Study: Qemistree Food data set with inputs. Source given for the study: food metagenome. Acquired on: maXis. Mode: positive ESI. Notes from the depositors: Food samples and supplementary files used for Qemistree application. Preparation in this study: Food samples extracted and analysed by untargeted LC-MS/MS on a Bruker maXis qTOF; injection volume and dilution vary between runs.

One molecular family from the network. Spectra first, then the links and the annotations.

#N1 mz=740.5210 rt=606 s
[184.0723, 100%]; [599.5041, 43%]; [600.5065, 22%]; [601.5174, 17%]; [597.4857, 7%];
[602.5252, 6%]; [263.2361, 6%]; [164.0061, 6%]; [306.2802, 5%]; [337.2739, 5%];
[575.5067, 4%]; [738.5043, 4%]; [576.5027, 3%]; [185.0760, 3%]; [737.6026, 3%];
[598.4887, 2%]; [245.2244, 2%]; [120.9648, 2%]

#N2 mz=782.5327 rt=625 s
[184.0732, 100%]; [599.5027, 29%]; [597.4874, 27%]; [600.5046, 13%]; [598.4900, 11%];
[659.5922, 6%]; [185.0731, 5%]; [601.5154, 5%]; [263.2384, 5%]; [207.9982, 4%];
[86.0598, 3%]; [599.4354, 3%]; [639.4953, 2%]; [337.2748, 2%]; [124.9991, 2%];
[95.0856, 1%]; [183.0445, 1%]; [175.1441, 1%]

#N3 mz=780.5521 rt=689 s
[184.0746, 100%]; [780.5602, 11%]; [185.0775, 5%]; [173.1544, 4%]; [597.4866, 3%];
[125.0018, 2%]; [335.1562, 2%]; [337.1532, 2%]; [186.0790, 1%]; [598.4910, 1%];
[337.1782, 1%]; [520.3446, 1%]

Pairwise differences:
N2 = N3 +O -CH2 (1.9806)
N2 = N1 +C2H2O (42.0117)

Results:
N3: phosphatidylcholine; PC 36:5; C44H78NO8P; [M+H]+.
N2: Tentative composition C43H77NO9P+.
N1: The ion is C41H75NO8P+. Estimated probability 1.00.
